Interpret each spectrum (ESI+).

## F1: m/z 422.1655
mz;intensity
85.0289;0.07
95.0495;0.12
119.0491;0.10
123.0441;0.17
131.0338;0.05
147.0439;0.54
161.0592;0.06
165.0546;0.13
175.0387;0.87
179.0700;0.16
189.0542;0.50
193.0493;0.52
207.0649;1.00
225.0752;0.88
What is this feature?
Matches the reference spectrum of gardenoside. Formula C17H24O11, ion [M+NH4]+, structure COC(=O)C1=COC(OC2OC(CO)C(O)C(O)C2O)C2C1C=CC2(O)CO. Ambiguous: Feretoside (COC(=O)C1=COC(OC2OC(CO)C(O)C(O)C2O)C2C(CO)=CC(O)C12) fits too. It comes off at 3.0 min.
Fragment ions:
- 85.0289 C4H5O2+
- 95.0495 C6H7O+
- 123.0441 C7H7O2+
- 131.0338 C5H7O4+
- 147.0439 C9H7O2+
- 161.0592 C10H9O2+
- 165.0546 C9H9O3+
- 175.0387 C10H7O3+
- 179.0700 C10H11O3+
- 189.0542 C11H9O3+
- 193.0493 C10H9O4+
- 207.0649 C11H11O4+
- 225.0752 C11H13O5+

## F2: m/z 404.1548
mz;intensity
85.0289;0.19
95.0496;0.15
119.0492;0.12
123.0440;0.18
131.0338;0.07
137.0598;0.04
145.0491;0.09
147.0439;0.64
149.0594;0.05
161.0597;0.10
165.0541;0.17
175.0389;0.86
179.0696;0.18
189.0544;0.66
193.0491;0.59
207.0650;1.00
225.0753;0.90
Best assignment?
C17H26NO10+; most likely C17H22O10 as [M+NH4]+. No structure assigned. It comes off at 3.0 min.
Fragment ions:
- 85.0289 C4H5O2+
- 95.0496 C6H7O+
- 119.0492 C8H7O+
- 123.0440 C7H7O2+
- 131.0338 C5H7O4+
- 137.0598 C8H9O2+
- 145.0491 C6H9O4+
- 147.0439 C9H7O2+
- 149.0594 C9H9O2+
- 161.0597 C10H9O2+
- 165.0541 C9H9O3+
- 175.0389 C10H7O3+
- 179.0696 C10H11O3+
- 189.0544 C11H9O3+
- 193.0491 C10H9O4+
- 207.0650 C11H11O4+
- 225.0753 C11H13O5+
Chance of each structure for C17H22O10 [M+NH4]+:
- COC(=O)C1=COC(OC2OC(CO)C(O)C(O)C2O)C2C(C=O)=CCC12 21%
- COC(=O)C1=COC(OC2OC(CO)C(O)C(O)C2O)C2C1C=CC21CO1 (in silico) 13%
- not listed 66%

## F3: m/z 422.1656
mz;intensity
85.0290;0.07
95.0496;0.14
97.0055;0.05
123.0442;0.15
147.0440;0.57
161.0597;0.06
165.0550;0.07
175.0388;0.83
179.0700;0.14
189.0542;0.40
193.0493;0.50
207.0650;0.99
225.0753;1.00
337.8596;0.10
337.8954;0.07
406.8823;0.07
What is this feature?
Level 2: gardenoside | C17H24O11 | [M+NH4]+ | COC(=O)C1=COC(OC2OC(CO)C(O)C(O)C2O)C2C1C=CC2(O)CO Ambiguous: Feretoside (COC(=O)C1=COC(OC2OC(CO)C(O)C(O)C2O)C2C(CO)=CC(O)C12) fits too. It comes off at 3.0 min.
Fragment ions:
- 85.0290 C4H5O2+
- 95.0496 C6H7O+
- 123.0442 C7H7O2+
- 147.0440 C9H7O2+
- 161.0597 C10H9O2+
- 165.0550 C9H9O3+
- 175.0388 C10H7O3+
- 179.0700 C10H11O3+
- 189.0542 C11H9O3+
- 193.0493 C10H9O4+
- 207.0650 C11H11O4+
- 225.0753 C11H13O5+

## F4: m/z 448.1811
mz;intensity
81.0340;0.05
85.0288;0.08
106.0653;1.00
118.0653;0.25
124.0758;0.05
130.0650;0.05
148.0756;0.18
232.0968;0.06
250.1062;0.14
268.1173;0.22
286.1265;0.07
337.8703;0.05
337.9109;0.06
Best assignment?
C19H30NO11+; most likely C19H29NO11 as [M+H]+. No structure assigned. It comes off at 3.1 min.
Fragment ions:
- 81.0340 C5H5O+
- 85.0288 C4H5O2+
- 106.0653 C7H8N+
- 118.0653 C8H8N+
- 124.0758 C7H10NO+
- 130.0650 C9H8N+
- 148.0756 C9H10NO+
- 232.0968 C13H14NO3+
- 268.1173 C13H18NO5+

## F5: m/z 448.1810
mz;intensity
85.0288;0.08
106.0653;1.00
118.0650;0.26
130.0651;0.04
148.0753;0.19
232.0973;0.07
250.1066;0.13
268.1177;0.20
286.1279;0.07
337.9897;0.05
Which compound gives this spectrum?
Ion formula C19H30NO11+; adduct and structure open. It comes off at 3.1 min.
Fragment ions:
- 85.0288 C4H5O2+
- 106.0653 C7H8N+
- 118.0650 C8H8N+
- 130.0651 C9H8N+
- 148.0753 C9H10NO+
- 232.0973 C13H14NO3+
- 250.1066 C13H16NO4+
- 268.1177 C13H18NO5+
- 286.1279 C13H20NO6+

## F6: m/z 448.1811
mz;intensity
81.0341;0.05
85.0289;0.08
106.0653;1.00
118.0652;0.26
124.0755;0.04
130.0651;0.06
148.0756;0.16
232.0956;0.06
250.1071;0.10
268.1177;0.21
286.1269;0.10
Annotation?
Ion formula C19H30NO11+; adduct and structure open. It comes off at 3.1 min.
Fragment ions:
- 81.0341 C5H5O+
- 85.0289 C4H5O2+
- 106.0653 C7H8N+
- 118.0652 C8H8N+
- 124.0755 C7H10NO+
- 130.0651 C9H8N+
- 148.0756 C9H10NO+
- 250.1071 C13H16NO4+
- 268.1177 C13H18NO5+

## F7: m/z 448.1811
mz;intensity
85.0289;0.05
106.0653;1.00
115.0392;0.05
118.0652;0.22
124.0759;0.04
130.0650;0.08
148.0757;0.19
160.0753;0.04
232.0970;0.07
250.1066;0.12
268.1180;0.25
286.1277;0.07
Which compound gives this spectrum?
Ion formula C19H30NO11+; adduct and structure open. It comes off at 3.1 min.
Fragment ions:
- 85.0289 C4H5O2+
- 106.0653 C7H8N+
- 115.0392 C5H7O3+
- 118.0652 C8H8N+
- 124.0759 C7H10NO+
- 130.0650 C9H8N+
- 148.0757 C9H10NO+
- 160.0753 C10H10NO+
- 232.0970 C13H14NO3+
- 250.1066 C13H16NO4+
- 268.1180 C13H18NO5+
- 286.1277 C13H20NO6+

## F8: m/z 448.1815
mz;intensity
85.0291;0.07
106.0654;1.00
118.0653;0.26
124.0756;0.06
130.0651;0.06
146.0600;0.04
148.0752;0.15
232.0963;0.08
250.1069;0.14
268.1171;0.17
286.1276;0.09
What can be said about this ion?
Ion formula C19H30NO11+; adduct and structure open. It comes off at 3.1 min.
Fragment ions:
- 85.0291 C4H5O2+
- 106.0654 C7H8N+
- 118.0653 C8H8N+
- 124.0756 C7H10NO+
- 130.0651 C9H8N+
- 146.0600 C9H8NO+
- 148.0752 C9H10NO+
- 232.0963 C13H14NO3+
- 250.1069 C13H16NO4+
- 268.1171 C13H18NO5+
- 286.1276 C13H20NO6+

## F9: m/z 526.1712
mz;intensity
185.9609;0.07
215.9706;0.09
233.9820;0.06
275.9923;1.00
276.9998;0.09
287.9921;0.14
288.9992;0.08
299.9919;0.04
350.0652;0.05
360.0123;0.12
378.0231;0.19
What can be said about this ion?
No confident match or formula. It comes off at 3.1 min.

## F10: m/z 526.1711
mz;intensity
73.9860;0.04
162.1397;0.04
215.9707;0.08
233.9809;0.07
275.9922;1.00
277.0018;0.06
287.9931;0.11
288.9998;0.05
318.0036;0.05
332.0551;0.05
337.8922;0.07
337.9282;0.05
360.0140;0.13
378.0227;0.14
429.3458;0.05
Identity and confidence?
Unknown. It comes off at 3.2 min.

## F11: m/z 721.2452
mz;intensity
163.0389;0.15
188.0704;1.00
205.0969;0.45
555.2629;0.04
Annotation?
No confident match or formula. It comes off at 3.3 min.

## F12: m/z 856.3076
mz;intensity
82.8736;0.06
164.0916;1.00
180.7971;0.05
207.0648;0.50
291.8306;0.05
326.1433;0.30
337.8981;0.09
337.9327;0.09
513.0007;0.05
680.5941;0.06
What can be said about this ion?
Unassigned. It comes off at 3.4 min.

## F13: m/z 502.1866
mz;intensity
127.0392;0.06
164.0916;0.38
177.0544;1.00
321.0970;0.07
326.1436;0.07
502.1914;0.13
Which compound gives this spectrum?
No confident match or formula. It comes off at 3.5 min.

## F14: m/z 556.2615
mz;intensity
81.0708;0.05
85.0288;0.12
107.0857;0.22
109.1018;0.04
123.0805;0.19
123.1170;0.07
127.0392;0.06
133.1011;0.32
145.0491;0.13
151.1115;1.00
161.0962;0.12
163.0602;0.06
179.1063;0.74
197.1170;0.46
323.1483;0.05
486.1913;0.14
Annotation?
C23H42NO14+; most likely C23H38O14 as [M+NH4]+. No structure assigned. It comes off at 3.6 min.
Fragment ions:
- 81.0708 C6H9+
- 85.0288 C4H5O2+
- 107.0857 C8H11+
- 109.1018 C8H13+
- 123.0805 C8H11O+
- 123.1170 C9H15+
- 127.0392 C6H7O3+
- 133.1011 C10H13+
- 145.0491 C6H9O4+
- 151.1115 C10H15O+
- 161.0962 C11H13O+
- 163.0602 C6H11O5+
- 179.1063 C11H15O2+
- 197.1170 C11H17O3+

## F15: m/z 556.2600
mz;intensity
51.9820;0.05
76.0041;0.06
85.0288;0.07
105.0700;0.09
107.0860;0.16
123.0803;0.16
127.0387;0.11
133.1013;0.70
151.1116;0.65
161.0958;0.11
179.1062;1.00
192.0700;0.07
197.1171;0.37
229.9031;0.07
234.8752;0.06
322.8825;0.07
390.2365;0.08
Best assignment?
C23H42NO14+; most likely C23H38O14 as [M+NH4]+. No structure assigned. It comes off at 3.6 min.
Fragment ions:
- 85.0288 C4H5O2+
- 105.0700 C8H9+
- 107.0860 C8H11+
- 123.0803 C8H11O+
- 127.0387 C6H7O3+
- 133.1013 C10H13+
- 151.1116 C10H15O+
- 161.0958 C11H13O+
- 179.1062 C11H15O2+
- 197.1171 C11H17O3+

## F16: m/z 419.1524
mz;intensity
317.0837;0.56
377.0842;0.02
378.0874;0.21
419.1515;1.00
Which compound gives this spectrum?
Not annotated. It comes off at 3.7 min.

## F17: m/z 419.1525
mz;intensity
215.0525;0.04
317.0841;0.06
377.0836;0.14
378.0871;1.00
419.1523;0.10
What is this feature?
Unassigned. It comes off at 3.7 min.

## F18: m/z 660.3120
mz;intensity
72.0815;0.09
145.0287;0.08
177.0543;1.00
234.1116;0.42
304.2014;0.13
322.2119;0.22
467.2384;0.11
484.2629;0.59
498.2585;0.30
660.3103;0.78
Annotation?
C33H46N3O11+; most likely C33H45N3O11 as [M+H]+. No structure assigned. It comes off at 3.7 min.
Fragment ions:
- 72.0815 C4H10N+
- 145.0287 C9H5O2+
- 177.0543 C10H9O3+
- 234.1116 C13H16NO3+
- 304.2014 C17H26N3O2+
- 322.2119 C17H28N3O3+
- 467.2384 C23H35N2O8+
- 498.2585 C27H36N3O6+
- 660.3103 C33H46N3O11+ precursor
Chance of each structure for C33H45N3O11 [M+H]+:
- COc1cc(C=CC(=O)NCCCNCCCCNC(=O)C=Cc2ccc(OC3OC(CO)C(O)C(O)C3O)c(OC)c2)ccc1O (in silico) 9%
- COc1cc(C=CC(=O)NCCCCNCCCNC(=O)C=Cc2ccc(OC3OC(CO)C(O)C(O)C3O)c(OC)c2)ccc1O (in silico) 7%
- not listed 84%

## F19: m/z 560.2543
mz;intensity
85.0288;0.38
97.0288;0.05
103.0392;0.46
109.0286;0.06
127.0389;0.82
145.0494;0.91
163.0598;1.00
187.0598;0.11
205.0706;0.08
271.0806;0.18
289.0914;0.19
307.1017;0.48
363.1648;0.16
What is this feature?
C22H42NO15+; most likely C22H38O15 as [M+NH4]+. No structure assigned. It comes off at 3.7 min.
Fragment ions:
- 85.0288 C4H5O2+
- 97.0288 C5H5O2+
- 103.0392 C4H7O3+
- 109.0286 C6H5O2+
- 127.0389 C6H7O3+
- 145.0494 C6H9O4+
- 163.0598 C6H11O5+
- 187.0598 C8H11O5+
- 205.0706 C8H13O6+
- 271.0806 C12H15O7+
- 289.0914 C12H17O8+
- 307.1017 C12H19O9+
- 363.1648 C16H27O9+

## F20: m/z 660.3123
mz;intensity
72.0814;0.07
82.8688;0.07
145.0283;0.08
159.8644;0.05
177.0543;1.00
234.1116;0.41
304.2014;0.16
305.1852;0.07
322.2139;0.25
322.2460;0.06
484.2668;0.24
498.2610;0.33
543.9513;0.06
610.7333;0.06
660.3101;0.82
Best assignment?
C33H46N3O11+; most likely C33H45N3O11 as [M+H]+. No structure assigned. It comes off at 3.7 min.
Fragment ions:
- 72.0814 C4H10N+
- 145.0283 C9H5O2+
- 177.0543 C10H9O3+
- 234.1116 C13H16NO3+
- 304.2014 C17H26N3O2+
- 305.1852 C17H25N2O3+
- 498.2610 C27H36N3O6+
- 660.3101 C33H46N3O11+ precursor
Chance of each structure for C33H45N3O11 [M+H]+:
- COc1cc(C=CC(=O)NCCCNCCCCNC(=O)C=Cc2ccc(OC3OC(CO)C(O)C(O)C3O)c(OC)c2)ccc1O (in silico) 9%
- COc1cc(C=CC(=O)NCCCCNCCCNC(=O)C=Cc2ccc(OC3OC(CO)C(O)C(O)C3O)c(OC)c2)ccc1O (in silico) 7%
- not listed 84%

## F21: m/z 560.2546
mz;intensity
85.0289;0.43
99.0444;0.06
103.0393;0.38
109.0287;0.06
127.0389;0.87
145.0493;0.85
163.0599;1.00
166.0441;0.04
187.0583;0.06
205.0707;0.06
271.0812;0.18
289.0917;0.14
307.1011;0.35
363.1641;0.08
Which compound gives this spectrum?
C22H42NO15+; most likely C22H38O15 as [M+NH4]+. No structure assigned. It comes off at 3.8 min.
Fragment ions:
- 85.0289 C4H5O2+
- 99.0444 C5H7O2+
- 103.0393 C4H7O3+
- 109.0287 C6H5O2+
- 127.0389 C6H7O3+
- 145.0493 C6H9O4+
- 163.0599 C6H11O5+
- 205.0707 C8H13O6+
- 271.0812 C12H15O7+
- 289.0917 C12H17O8+
- 307.1011 C12H19O9+
- 363.1641 C16H27O9+

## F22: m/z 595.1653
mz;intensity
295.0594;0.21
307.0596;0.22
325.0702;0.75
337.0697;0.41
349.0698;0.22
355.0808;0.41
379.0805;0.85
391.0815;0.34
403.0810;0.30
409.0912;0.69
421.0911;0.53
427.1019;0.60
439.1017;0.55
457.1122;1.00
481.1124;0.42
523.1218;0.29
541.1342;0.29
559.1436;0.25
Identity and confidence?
Vicenin 2, C27H30O15, [M+H]+, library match (level 2). SMILES O=c1cc(-c2ccc(O)cc2)oc2c(C3OC(CO)C(O)C(O)C3O)c(O)c(C3OC(CO)C(O)C(O)C3O)c(O)c12. It comes off at 3.8 min.
Fragment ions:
- 295.0594 C17H11O5+
- 307.0596 C18H11O5+
- 325.0702 C18H13O6+
- 337.0697 C19H13O6+
- 355.0808 C19H15O7+
- 427.1019 C22H19O9+
- 457.1122 C23H21O10+
- 481.1124 C25H21O10+
- 523.1218 C27H23O11+
- 541.1342 C27H25O12+
- 559.1436 C27H27O13+

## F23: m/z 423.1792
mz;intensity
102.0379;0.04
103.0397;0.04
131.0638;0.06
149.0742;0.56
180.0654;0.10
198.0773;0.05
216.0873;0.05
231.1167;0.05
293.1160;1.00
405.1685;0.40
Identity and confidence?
C17H31N2O8S+; most likely C17H30N2O8S as [M+H]+. No structure assigned. It comes off at 3.8 min.
Fragment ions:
- 102.0379 C4H8NS+
- 103.0397 C4H7O3+
- 131.0638 C5H11N2S+
- 149.0742 C5H13N2OS+
- 180.0654 C9H10NO3+
- 216.0873 C9H14NO5+
- 231.1167 C10H19N2O2S+
- 293.1160 C11H21N2O5S+
- 405.1685 C17H29N2O7S+
Chance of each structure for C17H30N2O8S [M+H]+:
- CC(C)(CO)C(O)C(=O)NCCC(=O)NCCSC(=O)CC(O)CCC(=O)O 11%
- CC(O)(CC(=O)O)CC(=O)SCCNC(=O)CCNC(=O)C(O)C(C)(C)CO (in silico) 5%
- not listed 84%

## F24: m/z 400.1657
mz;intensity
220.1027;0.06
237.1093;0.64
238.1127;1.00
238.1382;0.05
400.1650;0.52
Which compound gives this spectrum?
No annotation. It comes off at 3.9 min.

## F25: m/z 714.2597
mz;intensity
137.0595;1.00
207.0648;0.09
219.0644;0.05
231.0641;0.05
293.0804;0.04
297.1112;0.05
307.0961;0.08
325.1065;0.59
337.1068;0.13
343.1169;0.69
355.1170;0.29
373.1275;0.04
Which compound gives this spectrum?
C32H44NO17+; most likely C32H40O17 as [M+NH4]+. No structure assigned. It comes off at 3.9 min.
Fragment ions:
- 137.0595 C8H9O2+
- 207.0648 C11H11O4+
- 219.0644 C12H11O4+
- 293.0804 C18H13O4+
- 297.1112 C18H17O4+
- 307.0961 C19H15O4+
- 325.1065 C19H17O5+
- 337.1068 C20H17O5+
- 343.1169 C19H19O6+
- 355.1170 C20H19O6+
- 373.1275 C20H21O7+

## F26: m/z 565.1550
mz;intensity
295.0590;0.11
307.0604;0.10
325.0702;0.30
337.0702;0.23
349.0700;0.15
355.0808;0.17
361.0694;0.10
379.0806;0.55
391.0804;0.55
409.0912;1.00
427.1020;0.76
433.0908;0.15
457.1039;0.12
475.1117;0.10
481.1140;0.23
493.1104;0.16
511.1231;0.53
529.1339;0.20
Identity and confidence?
Level 2: Isoschaftoside | C26H28O14 | [M+H]+ | O=c1cc(-c2ccc(O)cc2)oc2c(C3OC(CO)C(O)C(O)C3O)c(O)c(C3OCC(O)C(O)C3O)c(O)c12 Could also be Schaftoside (O=c1cc(-c2ccc(O)cc2)oc2c(C3OCC(O)C(O)C3O)c(O)c(C3OC(CO)C(O)C(O)C3O)c(O)c12). It comes off at 3.9 min.
Fragment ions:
- 295.0590 C17H11O5+
- 307.0604 C18H11O5+
- 325.0702 C18H13O6+
- 337.0702 C19H13O6+
- 355.0808 C19H15O7+
- 427.1020 C22H19O9+
- 433.0908 C24H17O8+
- 481.1140 C25H21O10+
- 511.1231 C26H23O11+
- 529.1339 C26H25O12+

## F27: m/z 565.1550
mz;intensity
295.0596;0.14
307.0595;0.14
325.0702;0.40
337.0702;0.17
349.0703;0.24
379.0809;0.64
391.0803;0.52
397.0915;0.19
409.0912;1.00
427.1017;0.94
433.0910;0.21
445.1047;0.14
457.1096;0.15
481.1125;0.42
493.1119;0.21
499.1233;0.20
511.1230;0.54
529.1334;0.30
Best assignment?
C26H28O14, seen as [M+H]+. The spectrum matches Isoschaftoside, O=c1cc(-c2ccc(O)cc2)oc2c(C3OC(CO)C(O)C(O)C3O)c(O)c(C3OCC(O)C(O)C3O)c(O)c12 (MSI level 2). Alternative with the same formula: Schaftoside (O=c1cc(-c2ccc(O)cc2)oc2c(C3OCC(O)C(O)C3O)c(O)c(C3OC(CO)C(O)C(O)C3O)c(O)c12). It comes off at 4.0 min.
Fragment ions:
- 295.0596 C17H11O5+
- 307.0595 C18H11O5+
- 325.0702 C18H13O6+
- 337.0702 C19H13O6+
- 397.0915 C21H17O8+
- 427.1017 C22H19O9+
- 433.0910 C24H17O8+
- 481.1125 C25H21O10+
- 493.1119 C26H21O10+
- 499.1233 C25H23O11+
- 511.1230 C26H23O11+
- 529.1334 C26H25O12+

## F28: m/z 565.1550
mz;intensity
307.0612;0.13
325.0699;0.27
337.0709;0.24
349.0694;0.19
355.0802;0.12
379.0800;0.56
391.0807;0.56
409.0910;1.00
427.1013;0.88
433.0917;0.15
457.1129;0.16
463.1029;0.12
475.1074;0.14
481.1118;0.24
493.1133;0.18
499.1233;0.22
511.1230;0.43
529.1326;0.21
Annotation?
[M+H]+, C26H28O14, O=c1cc(-c2ccc(O)cc2)oc2c(C3OC(CO)C(O)C(O)C3O)c(O)c(C3OCC(O)C(O)C3O)c(O)c12, Isoschaftoside [level 2] The isomer Schaftoside (O=c1cc(-c2ccc(O)cc2)oc2c(C3OCC(O)C(O)C3O)c(O)c(C3OC(CO)C(O)C(O)C3O)c(O)c12) fits about as well. It comes off at 4.0 min.
Fragment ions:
- 307.0612 C18H11O5+
- 325.0699 C18H13O6+
- 337.0709 C19H13O6+
- 355.0802 C19H15O7+
- 427.1013 C22H19O9+
- 433.0917 C24H17O8+
- 463.1029 C25H19O9+
- 475.1074 C19H23O14+
- 481.1118 C25H21O10+
- 493.1133 C26H21O10+
- 499.1233 C25H23O11+
- 511.1230 C26H23O11+
- 529.1326 C26H25O12+

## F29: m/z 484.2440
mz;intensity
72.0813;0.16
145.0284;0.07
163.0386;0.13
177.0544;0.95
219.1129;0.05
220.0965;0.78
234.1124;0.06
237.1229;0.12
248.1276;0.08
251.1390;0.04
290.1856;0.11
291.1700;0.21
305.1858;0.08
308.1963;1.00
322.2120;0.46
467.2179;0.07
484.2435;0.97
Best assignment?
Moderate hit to Caffeoyl,feruloyl-spermidine, COc1cc(C=CC(=O)NCCCCNCCCNC(=O)C=Cc2ccc(O)c(O)c2)ccc1O; C26H33N3O6 as [M+H]+. The formula is firmer than the structure. It comes off at 4.1 min.
Fragment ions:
- 163.0386 C9H7O3+
- 177.0544 C10H9O3+
- 220.0965 C12H14NO3+
- 248.1276 C14H18NO3+
- 291.1700 C16H23N2O3+
- 308.1963 C16H26N3O3+
- 322.2120 C17H28N3O3+
- 484.2435 C26H34N3O6+ precursor

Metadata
Sample origin: Aglaonema commutatum
MS platform: Orbitrap Fusion
Material: flower
Setting: botanical garden, adult live plants
Dataset: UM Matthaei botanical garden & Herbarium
Keywords: Plant peptides
